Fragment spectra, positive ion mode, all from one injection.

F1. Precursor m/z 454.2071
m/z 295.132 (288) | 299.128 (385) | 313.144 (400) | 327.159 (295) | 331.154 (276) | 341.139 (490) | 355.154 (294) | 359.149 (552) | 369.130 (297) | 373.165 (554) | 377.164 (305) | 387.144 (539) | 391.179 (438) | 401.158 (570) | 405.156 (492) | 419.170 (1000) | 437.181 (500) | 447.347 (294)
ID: C22H32NO9+; most likely C22H28O9 as [M+NH4]+. No structure assigned. Confidence 0.94. RT 361 s.
Annotated peaks: m/z 437.181 C22H29O9+ | m/z 419.170 C22H27O8+ | m/z 405.156 C21H25O8+ | m/z 387.144 C21H23O7+ | m/z 373.165 C21H25O6+ | m/z 359.149 C20H23O6+ | m/z 355.154 C21H23O5+ | m/z 341.139 C20H21O5+ | m/z 331.154 C19H23O5+ | m/z 327.159 C20H23O4+ | m/z 313.144 C19H21O4+ | m/z 295.132 C19H19O3+

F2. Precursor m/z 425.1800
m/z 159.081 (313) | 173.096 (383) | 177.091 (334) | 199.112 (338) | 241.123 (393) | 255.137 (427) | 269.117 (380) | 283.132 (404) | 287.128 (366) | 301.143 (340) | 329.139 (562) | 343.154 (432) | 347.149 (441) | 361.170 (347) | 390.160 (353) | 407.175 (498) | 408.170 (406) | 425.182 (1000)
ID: C21H29O9+; most likely C21H28O9 as [M+H]+. No structure assigned. Confidence 0.92. RT 330 s.
Annotated peaks: m/z 425.182 C21H29O9+ precursor | m/z 347.149 C19H23O6+ | m/z 343.154 C20H23O5+ | m/z 329.139 C19H21O5+ | m/z 301.143 C18H21O4+ | m/z 287.128 C17H19O4+ | m/z 283.132 C18H19O3+ | m/z 255.137 C17H19O2+ | m/z 241.123 C16H17O2+ | m/z 199.112 C14H15O+ | m/z 177.091 C11H13O2+ | m/z 173.096 C12H13O+ | m/z 159.081 C11H11O+

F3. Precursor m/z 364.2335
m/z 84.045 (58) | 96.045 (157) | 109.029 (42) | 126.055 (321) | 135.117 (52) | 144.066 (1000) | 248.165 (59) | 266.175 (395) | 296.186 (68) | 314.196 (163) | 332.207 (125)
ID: C17H34NO7+; most likely C17H33NO7 as [M+H]+. No structure assigned. Class: Organooxygen compounds. Confidence 0.98. RT 387 s.
Annotated peaks: m/z 332.207 C16H30NO6+ | m/z 314.196 C16H28NO5+ | m/z 296.186 C16H26NO4+ | m/z 266.175 C15H24NO3+ | m/z 248.165 C15H22NO2+ | m/z 144.066 C6H10NO3+ | m/z 135.117 C10H15+ | m/z 126.055 C6H8NO2+ | m/z 109.029 C6H5O2+ | m/z 96.045 C5H6NO+ | m/z 84.045 C4H6NO+

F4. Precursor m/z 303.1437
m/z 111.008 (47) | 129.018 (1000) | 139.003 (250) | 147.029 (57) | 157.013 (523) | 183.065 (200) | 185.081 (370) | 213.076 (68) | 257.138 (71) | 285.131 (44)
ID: Composition C14H23O7+; not identified further. Class: Carboxylic acids and derivatives. Confidence 1.00. RT 352 s.
Annotated peaks: m/z 213.076 C10H13O5+ | m/z 185.081 C9H13O4+ | m/z 183.065 C9H11O4+ | m/z 157.013 C6H5O5+ | m/z 147.029 C5H7O5+ | m/z 129.018 C5H5O4+ | m/z 111.008 C5H3O3+

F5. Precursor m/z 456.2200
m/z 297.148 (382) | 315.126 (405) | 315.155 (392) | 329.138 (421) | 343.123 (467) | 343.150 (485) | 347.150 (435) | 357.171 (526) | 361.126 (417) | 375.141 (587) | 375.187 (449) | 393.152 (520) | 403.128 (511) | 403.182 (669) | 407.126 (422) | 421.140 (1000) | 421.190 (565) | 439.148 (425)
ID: No confident match or formula. RT 339 s.

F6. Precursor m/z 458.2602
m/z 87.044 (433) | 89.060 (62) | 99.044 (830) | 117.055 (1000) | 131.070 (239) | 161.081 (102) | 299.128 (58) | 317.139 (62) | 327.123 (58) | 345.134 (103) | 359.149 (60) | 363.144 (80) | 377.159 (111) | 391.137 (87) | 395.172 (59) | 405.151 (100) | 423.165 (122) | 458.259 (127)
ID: C19H40NO11+; most likely C19H36O11 as [M+NH4]+. No structure assigned. Class: Carboxylic acids and derivatives. Confidence 0.92. RT 337 s.
Chance of each structure for C19H36O11 [M+NH4]+: COC(=O)CCOCCOCCOCCOCCOCCOCCOCCC(=O)O, p=0.22 | COC(=O)CCOCCOCCOCCOCCOCCOCCOCC(=O)OC, p=0.14 | none of these, p=0.64
Annotated peaks: m/z 458.259 C19H40NO11+ precursor | m/z 161.081 C7H13O4+ | m/z 131.070 C6H11O3+ | m/z 117.055 C5H9O3+ | m/z 99.044 C5H7O2+ | m/z 89.060 C4H9O2+ | m/z 87.044 C4H7O2+

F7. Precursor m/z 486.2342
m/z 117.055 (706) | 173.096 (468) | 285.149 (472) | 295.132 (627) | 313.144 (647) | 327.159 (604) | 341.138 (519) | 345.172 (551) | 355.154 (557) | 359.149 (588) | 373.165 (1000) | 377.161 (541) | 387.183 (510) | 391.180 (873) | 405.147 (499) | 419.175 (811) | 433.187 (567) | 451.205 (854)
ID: Composition C23H36NO10+; not identified further. Confidence 0.99. RT 392 s.
Annotated peaks: m/z 433.187 C23H29O8+ | m/z 377.161 C20H25O7+ | m/z 373.165 C21H25O6+ | m/z 359.149 C20H23O6+ | m/z 355.154 C21H23O5+ | m/z 341.138 C20H21O5+ | m/z 327.159 C20H23O4+ | m/z 173.096 C12H13O+ | m/z 117.055 C5H9O3+

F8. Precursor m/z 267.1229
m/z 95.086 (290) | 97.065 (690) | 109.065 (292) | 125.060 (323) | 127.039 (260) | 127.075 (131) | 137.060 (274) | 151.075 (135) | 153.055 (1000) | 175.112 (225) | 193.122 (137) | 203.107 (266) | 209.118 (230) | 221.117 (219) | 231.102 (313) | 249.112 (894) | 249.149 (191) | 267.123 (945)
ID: Composition C14H19O5+; not identified further. Confidence 1.00. RT 315 s.
Annotated peaks: m/z 267.123 C14H19O5+ precursor | m/z 249.112 C14H17O4+ | m/z 231.102 C14H15O3+ | m/z 221.117 C13H17O3+ | m/z 209.118 C12H17O3+ | m/z 203.107 C13H15O2+ | m/z 193.122 C12H17O2+ | m/z 175.112 C12H15O+ | m/z 153.055 C8H9O3+ | m/z 151.075 C9H11O2+ | m/z 137.060 C8H9O2+ | m/z 127.075 C7H11O2+ | m/z 127.039 C6H7O3+ | m/z 125.060 C7H9O2+ | m/z 109.065 C7H9O+ | m/z 97.065 C6H9O+ | m/z 95.086 C7H11+

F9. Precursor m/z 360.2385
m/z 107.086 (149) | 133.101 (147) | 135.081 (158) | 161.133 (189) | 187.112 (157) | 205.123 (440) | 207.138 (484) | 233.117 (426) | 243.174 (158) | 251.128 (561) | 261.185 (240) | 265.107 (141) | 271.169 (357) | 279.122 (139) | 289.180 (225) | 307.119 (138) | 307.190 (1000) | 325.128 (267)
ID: C18H34NO6+; most likely C18H30O6 as [M+NH4]+. No structure assigned. Confidence 0.90. RT 318 s.
Annotated peaks: m/z 307.190 C18H27O4+ | m/z 289.180 C18H25O3+ | m/z 271.169 C18H23O2+ | m/z 261.185 C17H25O2+ | m/z 243.174 C17H23O+ | m/z 187.112 C13H15O+ | m/z 161.133 C12H17+ | m/z 135.081 C9H11O+ | m/z 133.101 C10H13+ | m/z 107.086 C8H11+

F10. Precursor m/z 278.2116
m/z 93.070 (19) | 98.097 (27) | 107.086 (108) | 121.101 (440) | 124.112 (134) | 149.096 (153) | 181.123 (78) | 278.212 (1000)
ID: Composition C17H28NO2+; not identified further. Confidence 0.99. RT 312 s.
Annotated peaks: m/z 278.212 C17H28NO2+ precursor | m/z 181.123 C11H17O2+ | m/z 149.096 C10H13O+ | m/z 124.112 C8H14N+ | m/z 121.101 C9H13+ | m/z 107.086 C8H11+ | m/z 98.097 C6H12N+ | m/z 93.070 C7H9+

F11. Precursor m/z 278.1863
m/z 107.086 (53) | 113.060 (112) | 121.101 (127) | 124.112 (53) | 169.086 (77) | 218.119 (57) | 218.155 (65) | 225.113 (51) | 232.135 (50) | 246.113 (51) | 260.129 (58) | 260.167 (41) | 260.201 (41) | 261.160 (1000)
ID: Composition C15H24N3O2+; not identified further. Confidence 0.98. RT 318 s.
Annotated peaks: m/z 261.160 C15H21N2O2+ | m/z 218.155 C14H20NO+ | m/z 218.119 C13H16NO2+ | m/z 124.112 C8H14N+ | m/z 121.101 C9H13+ | m/z 113.060 C6H9O2+ | m/z 107.086 C8H11+

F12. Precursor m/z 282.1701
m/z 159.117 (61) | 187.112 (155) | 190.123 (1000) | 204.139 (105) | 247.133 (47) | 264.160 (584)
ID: C15H24NO4+; most likely C15H23NO4 as [M+H]+. No structure assigned. Confidence 0.91. RT 356 s.
Annotated peaks: m/z 264.160 C15H22NO3+ | m/z 247.133 C15H19O3+ | m/z 204.139 C13H18NO+ | m/z 190.123 C12H16NO+ | m/z 187.112 C13H15O+ | m/z 159.117 C12H15+

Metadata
Source given for the study: environmental samples
Acquired on: Q Exactive
Setting: coral reef, Moorea
Material: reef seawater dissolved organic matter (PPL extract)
Extract: solid-phase extraction (PPL)
Data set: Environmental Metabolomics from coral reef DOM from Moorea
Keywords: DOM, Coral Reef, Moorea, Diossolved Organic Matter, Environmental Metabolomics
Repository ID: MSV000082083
